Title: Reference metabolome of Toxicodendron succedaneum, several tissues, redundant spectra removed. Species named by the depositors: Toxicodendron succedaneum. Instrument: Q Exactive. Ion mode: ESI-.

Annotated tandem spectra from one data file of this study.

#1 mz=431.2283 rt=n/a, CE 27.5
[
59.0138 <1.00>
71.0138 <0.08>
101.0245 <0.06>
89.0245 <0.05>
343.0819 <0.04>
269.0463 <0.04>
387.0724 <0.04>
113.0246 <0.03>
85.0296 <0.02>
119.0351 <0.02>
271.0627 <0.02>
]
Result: Ion formula C21H35O9-; adduct and structure open.
Annotated peaks: m/z 59.0138 C2H3O2-; m/z 71.0138 C3H3O2-; m/z 89.0245 C3H5O3-; m/z 101.0245 C4H5O3-

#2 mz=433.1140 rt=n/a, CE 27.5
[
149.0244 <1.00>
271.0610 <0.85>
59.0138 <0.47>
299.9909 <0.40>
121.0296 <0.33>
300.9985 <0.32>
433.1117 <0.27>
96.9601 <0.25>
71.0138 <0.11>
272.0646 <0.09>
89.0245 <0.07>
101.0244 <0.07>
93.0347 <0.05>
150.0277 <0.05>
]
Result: Likely formula C21H22O10 ([M-H]-, ion C21H21O10-).
Annotated peaks: m/z 59.0138 C2H3O2-; m/z 71.0138 C3H3O2-; m/z 89.0245 C3H5O3-; m/z 93.0347 C6H5O-; m/z 101.0244 C4H5O3-; m/z 121.0296 C7H5O2-; m/z 149.0244 C8H5O3-; m/z 271.0610 C15H11O5-; m/z 433.1117 C21H21O10- (precursor)

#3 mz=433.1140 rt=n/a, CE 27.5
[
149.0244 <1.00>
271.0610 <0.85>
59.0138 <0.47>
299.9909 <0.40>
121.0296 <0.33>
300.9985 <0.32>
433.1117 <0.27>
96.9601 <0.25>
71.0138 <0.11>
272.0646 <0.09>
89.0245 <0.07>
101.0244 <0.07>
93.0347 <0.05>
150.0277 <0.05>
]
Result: Likely formula C21H22O10 ([M-H]-, ion C21H21O10-).
Annotated peaks: m/z 59.0138 C2H3O2-; m/z 71.0138 C3H3O2-; m/z 89.0245 C3H5O3-; m/z 93.0347 C6H5O-; m/z 101.0244 C4H5O3-; m/z 121.0296 C7H5O2-; m/z 149.0244 C8H5O3-; m/z 271.0610 C15H11O5-; m/z 433.1117 C21H21O10- (precursor)

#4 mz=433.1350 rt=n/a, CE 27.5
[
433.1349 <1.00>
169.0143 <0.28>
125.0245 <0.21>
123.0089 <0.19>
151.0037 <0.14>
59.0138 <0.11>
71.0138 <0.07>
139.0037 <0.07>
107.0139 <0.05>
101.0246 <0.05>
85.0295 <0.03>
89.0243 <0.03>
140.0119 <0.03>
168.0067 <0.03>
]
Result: Likely formula C18H26O12 ([M-H]-, ion C18H25O12-).
Annotated peaks: m/z 59.0138 C2H3O2-; m/z 71.0138 C3H3O2-; m/z 85.0295 C4H5O2-; m/z 89.0243 C3H5O3-; m/z 101.0246 C4H5O3-; m/z 125.0245 C6H5O3-; m/z 140.0119 C6H4O4-•; m/z 168.0067 C7H4O5-•; m/z 169.0143 C7H5O5-; m/z 433.1349 C18H25O12- (precursor)

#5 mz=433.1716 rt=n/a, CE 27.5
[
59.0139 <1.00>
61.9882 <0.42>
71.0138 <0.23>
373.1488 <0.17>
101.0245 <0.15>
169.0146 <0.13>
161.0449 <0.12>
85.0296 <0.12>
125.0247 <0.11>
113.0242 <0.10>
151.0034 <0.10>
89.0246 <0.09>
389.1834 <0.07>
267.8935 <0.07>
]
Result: Ion formula C19H29O11-; adduct and structure open.
Annotated peaks: m/z 59.0139 C2H3O2-; m/z 71.0138 C3H3O2-; m/z 85.0296 C4H5O2-; m/z 89.0246 C3H5O3-; m/z 101.0245 C4H5O3-; m/z 113.0242 C5H5O3-; m/z 125.0247 C6H5O3-; m/z 161.0449 C6H9O5-; m/z 169.0146 C7H5O5-; m/z 389.1834 C18H29O9- (loss of CO2)

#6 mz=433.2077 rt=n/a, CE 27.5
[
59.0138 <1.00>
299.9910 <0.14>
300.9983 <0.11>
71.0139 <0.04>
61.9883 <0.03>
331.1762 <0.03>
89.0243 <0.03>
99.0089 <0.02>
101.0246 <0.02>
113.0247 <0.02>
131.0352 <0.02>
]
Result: Ion formula C20H33O10-; adduct and structure open.
Annotated peaks: m/z 59.0138 C2H3O2-; m/z 71.0139 C3H3O2-

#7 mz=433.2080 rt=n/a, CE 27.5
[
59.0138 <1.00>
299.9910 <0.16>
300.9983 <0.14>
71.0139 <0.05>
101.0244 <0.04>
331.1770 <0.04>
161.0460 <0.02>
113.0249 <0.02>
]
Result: Ion formula C20H33O10-; adduct and structure open.
Annotated peaks: m/z 59.0138 C2H3O2-; m/z 71.0139 C3H3O2-; m/z 101.0244 C4H5O3-

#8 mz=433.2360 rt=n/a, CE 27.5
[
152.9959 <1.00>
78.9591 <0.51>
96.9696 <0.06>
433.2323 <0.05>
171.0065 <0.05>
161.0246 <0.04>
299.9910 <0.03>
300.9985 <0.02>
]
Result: Likely formula C21H39O7P ([M-H]-, ion C21H38O7P-). Class: Glycerophospholipids.
Annotated peaks: m/z 78.9591 O3P-; m/z 96.9696 H2O4P-; m/z 152.9959 C3H6O5P-; m/z 161.0246 C9H5O3-; m/z 171.0065 C3H8O6P-; m/z 433.2323 C21H38O7P- (precursor)

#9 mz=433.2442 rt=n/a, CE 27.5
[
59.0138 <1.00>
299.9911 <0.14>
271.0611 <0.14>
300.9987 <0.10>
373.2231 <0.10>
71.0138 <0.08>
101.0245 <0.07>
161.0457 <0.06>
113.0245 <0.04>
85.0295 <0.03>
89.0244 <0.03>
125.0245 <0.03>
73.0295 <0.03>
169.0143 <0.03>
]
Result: Ion formula C21H37O9-; adduct and structure open.
Annotated peaks: m/z 59.0138 C2H3O2-; m/z 71.0138 C3H3O2-; m/z 101.0245 C4H5O3-; m/z 161.0457 C6H9O5-; m/z 373.2231 C19H33O7- (loss of C2H4O2)

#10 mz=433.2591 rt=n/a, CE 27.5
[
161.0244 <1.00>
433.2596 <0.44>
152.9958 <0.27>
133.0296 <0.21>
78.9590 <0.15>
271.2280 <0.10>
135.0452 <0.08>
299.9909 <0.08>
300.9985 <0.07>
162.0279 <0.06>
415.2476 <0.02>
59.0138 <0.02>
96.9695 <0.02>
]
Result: Likely formula C25H38O6 ([M-H]-, ion C25H37O6-). Class: Cinnamic acids and derivatives.
Annotated peaks: m/z 133.0296 C8H5O2-; m/z 135.0452 C8H7O2-; m/z 161.0244 C9H5O3-; m/z 271.2280 C16H31O3-; m/z 433.2596 C25H37O6- (precursor)
Ranked candidates for C25H38O6 [M-H]-: O=C(O)CCCCCCCCCCCCCCCOC(=O)C=Cc1ccc(O)c(O)c1 (in silico): 0.15; other: 0.85

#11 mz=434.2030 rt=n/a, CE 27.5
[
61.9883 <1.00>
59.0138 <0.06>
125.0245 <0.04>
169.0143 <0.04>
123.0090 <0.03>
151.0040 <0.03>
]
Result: The ion is best explained as C19H32NO10-.
Annotated peaks: m/z 59.0138 C2H3O2-

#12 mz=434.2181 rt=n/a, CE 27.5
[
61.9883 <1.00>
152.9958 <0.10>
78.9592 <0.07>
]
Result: Unknown.

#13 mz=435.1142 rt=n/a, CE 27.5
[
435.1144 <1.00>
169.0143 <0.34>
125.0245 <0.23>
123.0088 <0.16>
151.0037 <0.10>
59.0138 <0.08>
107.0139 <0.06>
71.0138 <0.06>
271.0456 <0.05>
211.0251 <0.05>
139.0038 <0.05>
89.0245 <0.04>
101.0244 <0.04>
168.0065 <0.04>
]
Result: Ion formula C17H23O13-; adduct and structure open.
Annotated peaks: m/z 59.0138 C2H3O2-; m/z 71.0138 C3H3O2-; m/z 89.0245 C3H5O3-; m/z 101.0244 C4H5O3-; m/z 125.0245 C6H5O3-; m/z 168.0065 C7H4O5-•; m/z 169.0143 C7H5O5-; m/z 211.0251 C9H7O6-; m/z 271.0456 C11H11O8-; m/z 435.1144 C17H23O13- (precursor)

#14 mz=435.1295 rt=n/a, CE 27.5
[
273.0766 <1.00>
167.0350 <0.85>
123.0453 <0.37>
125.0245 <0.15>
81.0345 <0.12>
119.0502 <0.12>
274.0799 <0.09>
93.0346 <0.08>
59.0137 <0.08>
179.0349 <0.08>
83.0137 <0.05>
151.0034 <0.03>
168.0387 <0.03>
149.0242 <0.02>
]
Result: Putatively Phloridzin (C21H24O10, [M-H]-): Oc1ccc(CCC(=O)c2c(O)cc(O)cc2OC2OC(CO)C(O)C(O)C2O)cc1 Regioisomers cannot be ruled out by MS2. Class: Phenylpropanoids and polyketides / Flavonoids.
Annotated peaks: m/z 81.0345 C5H5O-; m/z 83.0137 C4H3O2-; m/z 93.0346 C6H5O-; m/z 119.0502 C8H7O-; m/z 123.0453 C7H7O2-; m/z 125.0245 C6H5O3-; m/z 149.0242 C8H5O3-; m/z 167.0350 C8H7O4-; m/z 179.0349 C9H7O4-; m/z 273.0766 C15H13O5-

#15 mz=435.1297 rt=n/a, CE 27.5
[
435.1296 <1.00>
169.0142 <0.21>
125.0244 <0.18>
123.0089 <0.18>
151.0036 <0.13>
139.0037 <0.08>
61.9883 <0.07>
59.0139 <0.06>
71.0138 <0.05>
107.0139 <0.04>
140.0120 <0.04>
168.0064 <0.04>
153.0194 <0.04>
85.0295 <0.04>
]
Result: Ion formula C21H23O10-; adduct and structure open. Class: Benzene and substituted derivatives.
Annotated peaks: m/z 59.0139 C2H3O2-; m/z 71.0138 C3H3O2-; m/z 85.0295 C4H5O2-; m/z 125.0244 C6H5O3-; m/z 140.0120 C6H4O4-•; m/z 153.0194 C7H5O4-; m/z 168.0064 C7H4O5-•; m/z 169.0142 C7H5O5-; m/z 435.1296 C21H23O10- (precursor)

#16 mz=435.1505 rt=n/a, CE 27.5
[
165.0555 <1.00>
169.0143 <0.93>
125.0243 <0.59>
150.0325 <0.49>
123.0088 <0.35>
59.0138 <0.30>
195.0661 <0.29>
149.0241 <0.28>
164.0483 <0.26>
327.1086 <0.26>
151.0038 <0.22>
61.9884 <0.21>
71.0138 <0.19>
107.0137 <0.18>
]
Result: Ion formula C18H27O12-; adduct and structure open.
Annotated peaks: m/z 59.0138 C2H3O2-; m/z 71.0138 C3H3O2-; m/z 125.0243 C6H5O3-; m/z 149.0241 C8H5O3-; m/z 150.0325 C8H6O3-•; m/z 164.0483 C9H8O3-•; m/z 165.0555 C9H9O3-; m/z 169.0143 C7H5O5-; m/z 195.0661 C10H11O4-; m/z 327.1086 C15H19O8-

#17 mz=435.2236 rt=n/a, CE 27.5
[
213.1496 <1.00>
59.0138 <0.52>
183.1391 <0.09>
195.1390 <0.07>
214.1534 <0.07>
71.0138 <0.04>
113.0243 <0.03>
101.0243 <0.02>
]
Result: Ion formula C20H35O10-; adduct and structure open. Class: Fatty Acyls.
Annotated peaks: m/z 59.0138 C2H3O2-; m/z 71.0138 C3H3O2-; m/z 183.1391 C11H19O2-; m/z 195.1390 C12H19O2-; m/z 213.1496 C12H21O3-

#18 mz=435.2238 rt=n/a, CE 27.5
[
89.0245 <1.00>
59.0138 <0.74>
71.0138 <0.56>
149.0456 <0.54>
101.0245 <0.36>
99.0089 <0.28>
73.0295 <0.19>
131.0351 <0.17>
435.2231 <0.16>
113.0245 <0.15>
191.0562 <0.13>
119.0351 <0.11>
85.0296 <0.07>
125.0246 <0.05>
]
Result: Likely formula C20H36O10 ([M-H]-, ion C20H35O10-).
Annotated peaks: m/z 59.0138 C2H3O2-; m/z 71.0138 C3H3O2-; m/z 73.0295 C3H5O2-; m/z 85.0296 C4H5O2-; m/z 89.0245 C3H5O3-; m/z 99.0089 C4H3O3-; m/z 101.0245 C4H5O3-; m/z 113.0245 C5H5O3-; m/z 119.0351 C4H7O4-; m/z 125.0246 C6H5O3-; m/z 131.0351 C5H7O4-; m/z 149.0456 C5H9O5-; m/z 191.0562 C7H11O6-; m/z 435.2231 C20H35O10- (precursor)

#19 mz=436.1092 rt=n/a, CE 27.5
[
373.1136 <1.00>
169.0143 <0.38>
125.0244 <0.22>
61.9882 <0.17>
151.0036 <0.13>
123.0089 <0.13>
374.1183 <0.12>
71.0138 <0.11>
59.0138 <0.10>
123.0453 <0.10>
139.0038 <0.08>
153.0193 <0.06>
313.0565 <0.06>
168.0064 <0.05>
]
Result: Formula only (level 4): ion C16H22NO13-; adduct uncertain.
Annotated peaks: m/z 59.0138 C2H3O2-; m/z 71.0138 C3H3O2-; m/z 123.0453 C7H7O2-; m/z 125.0244 C6H5O3-; m/z 153.0193 C7H5O4-; m/z 169.0143 C7H5O5-; m/z 313.0565 C13H13O9-

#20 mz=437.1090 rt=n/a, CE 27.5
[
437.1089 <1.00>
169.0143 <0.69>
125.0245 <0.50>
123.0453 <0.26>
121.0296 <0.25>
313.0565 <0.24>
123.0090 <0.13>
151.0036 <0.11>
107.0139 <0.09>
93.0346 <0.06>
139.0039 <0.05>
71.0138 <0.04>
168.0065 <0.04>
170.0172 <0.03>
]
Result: Ion formula C20H21O11-; adduct and structure open.
Annotated peaks: m/z 71.0138 C3H3O2-; m/z 93.0346 C6H5O-; m/z 121.0296 C7H5O2-; m/z 123.0453 C7H7O2-; m/z 125.0245 C6H5O3-; m/z 169.0143 C7H5O5-; m/z 313.0565 C13H13O9-; m/z 437.1089 C20H21O11- (precursor)

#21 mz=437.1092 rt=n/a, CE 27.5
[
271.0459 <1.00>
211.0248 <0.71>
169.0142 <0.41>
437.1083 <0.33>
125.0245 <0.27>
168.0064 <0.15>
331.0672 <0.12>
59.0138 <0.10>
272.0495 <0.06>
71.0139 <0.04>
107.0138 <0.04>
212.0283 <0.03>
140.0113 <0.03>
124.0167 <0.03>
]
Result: Likely formula C20H22O11 ([M-H]-, ion C20H21O11-). Class: Benzene and substituted derivatives.
Annotated peaks: m/z 59.0138 C2H3O2-; m/z 71.0139 C3H3O2-; m/z 125.0245 C6H5O3-; m/z 168.0064 C7H4O5-•; m/z 169.0142 C7H5O5-; m/z 211.0248 C9H7O6-; m/z 271.0459 C11H11O8-; m/z 331.0672 C13H15O10-; m/z 437.1083 C20H21O11- (precursor)
Ranked candidates for C20H22O11 [M-H]-: O=C(OCC1OC(OCc2ccccc2O)C(O)C(O)C1O)c1cc(O)c(O)c(O)c1 (in silico): 0.12; other: 0.88

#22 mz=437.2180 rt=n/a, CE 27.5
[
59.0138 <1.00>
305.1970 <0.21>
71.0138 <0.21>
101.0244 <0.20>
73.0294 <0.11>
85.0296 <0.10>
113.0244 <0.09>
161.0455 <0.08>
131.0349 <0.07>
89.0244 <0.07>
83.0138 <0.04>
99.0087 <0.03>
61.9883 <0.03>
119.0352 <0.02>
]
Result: Best ion formula, uncertain: C23H33O8-.
Annotated peaks: m/z 59.0138 C2H3O2-; m/z 71.0138 C3H3O2-; m/z 73.0294 C3H5O2-; m/z 85.0296 C4H5O2-; m/z 89.0244 C3H5O3-; m/z 101.0244 C4H5O3-; m/z 113.0244 C5H5O3-; m/z 131.0349 C5H7O4-; m/z 161.0455 C6H9O5-; m/z 305.1970 C15H29O6-

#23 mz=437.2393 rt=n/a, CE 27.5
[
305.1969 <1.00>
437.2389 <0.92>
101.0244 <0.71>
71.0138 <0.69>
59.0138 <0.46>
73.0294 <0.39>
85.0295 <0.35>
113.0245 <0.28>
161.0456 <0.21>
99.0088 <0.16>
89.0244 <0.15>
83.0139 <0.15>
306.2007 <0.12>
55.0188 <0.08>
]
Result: Ion formula C20H37O10-; adduct and structure open. Class: Fatty Acyls.
Annotated peaks: m/z 55.0188 C3H3O-; m/z 59.0138 C2H3O2-; m/z 71.0138 C3H3O2-; m/z 73.0294 C3H5O2-; m/z 83.0139 C4H3O2-; m/z 85.0295 C4H5O2-; m/z 89.0244 C3H5O3-; m/z 99.0088 C4H3O3-; m/z 101.0244 C4H5O3-; m/z 113.0245 C5H5O3-; m/z 161.0456 C6H9O5-; m/z 305.1969 C15H29O6-; m/z 437.2389 C20H37O10- (precursor)

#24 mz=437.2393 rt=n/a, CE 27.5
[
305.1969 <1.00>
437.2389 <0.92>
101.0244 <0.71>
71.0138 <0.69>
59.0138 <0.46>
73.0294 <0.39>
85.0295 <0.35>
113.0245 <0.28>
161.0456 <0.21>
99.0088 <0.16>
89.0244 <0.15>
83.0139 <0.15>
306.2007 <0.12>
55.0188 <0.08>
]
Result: Ion formula C20H37O10-; adduct and structure open.
Annotated peaks: m/z 55.0188 C3H3O-; m/z 59.0138 C2H3O2-; m/z 71.0138 C3H3O2-; m/z 73.0294 C3H5O2-; m/z 83.0139 C4H3O2-; m/z 85.0295 C4H5O2-; m/z 89.0244 C3H5O3-; m/z 99.0088 C4H3O3-; m/z 101.0244 C4H5O3-; m/z 113.0245 C5H5O3-; m/z 161.0456 C6H9O5-; m/z 305.1969 C15H29O6-; m/z 437.2389 C20H37O10- (precursor)

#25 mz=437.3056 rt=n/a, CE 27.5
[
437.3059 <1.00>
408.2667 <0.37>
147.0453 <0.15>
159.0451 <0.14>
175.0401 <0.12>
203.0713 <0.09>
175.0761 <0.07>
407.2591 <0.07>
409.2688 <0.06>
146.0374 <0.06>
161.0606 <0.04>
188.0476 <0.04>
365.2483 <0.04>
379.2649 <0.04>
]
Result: Likely formula C29H42O3 ([M-H]-, ion C29H41O3-).
Annotated peaks: m/z 146.0374 C9H6O2-•; m/z 147.0453 C9H7O2-; m/z 159.0451 C10H7O2-; m/z 161.0606 C10H9O2-; m/z 175.0401 C10H7O3-; m/z 175.0761 C11H11O2-; m/z 203.0713 C12H11O3-; m/z 365.2483 C25H33O2- (loss of C4H8O); m/z 379.2649 C26H35O2- (loss of C3H6O); m/z 407.2591 C27H35O3- (loss of C2H6); m/z 408.2667 C27H36O3-•; m/z 437.3059 C29H41O3- (precursor)

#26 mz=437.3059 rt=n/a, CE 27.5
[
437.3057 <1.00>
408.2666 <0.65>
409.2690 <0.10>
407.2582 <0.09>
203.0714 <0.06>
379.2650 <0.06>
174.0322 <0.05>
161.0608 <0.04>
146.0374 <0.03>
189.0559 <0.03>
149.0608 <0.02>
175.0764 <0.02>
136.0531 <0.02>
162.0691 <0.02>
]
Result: Likely formula C29H42O3 ([M-H]-, ion C29H41O3-).
Annotated peaks: m/z 161.0608 C10H9O2-; m/z 189.0559 C11H9O3-; m/z 203.0714 C12H11O3-; m/z 379.2650 C26H35O2- (loss of C3H6O); m/z 408.2666 C27H36O3-•; m/z 437.3057 C29H41O3- (precursor)

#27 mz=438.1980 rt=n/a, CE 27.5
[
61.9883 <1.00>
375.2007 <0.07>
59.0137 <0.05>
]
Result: No confident match or formula.

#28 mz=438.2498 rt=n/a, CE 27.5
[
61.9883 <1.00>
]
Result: Ion formula C23H36NO7-; adduct and structure open.

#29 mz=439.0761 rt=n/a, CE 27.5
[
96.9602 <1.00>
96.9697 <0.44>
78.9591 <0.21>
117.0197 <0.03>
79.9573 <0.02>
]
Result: No confident match or formula.

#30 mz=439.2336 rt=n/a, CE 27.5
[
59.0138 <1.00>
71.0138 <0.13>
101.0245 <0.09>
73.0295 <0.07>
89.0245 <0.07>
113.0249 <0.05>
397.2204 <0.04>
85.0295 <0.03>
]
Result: Likely formula C23H36O8 ([M-H]-, ion C23H35O8-). Class: Prenol lipids.
Annotated peaks: m/z 59.0138 C2H3O2-; m/z 71.0138 C3H3O2-; m/z 73.0295 C3H5O2-; m/z 89.0245 C3H5O3-; m/z 101.0245 C4H5O3-; m/z 113.0249 C5H5O3-
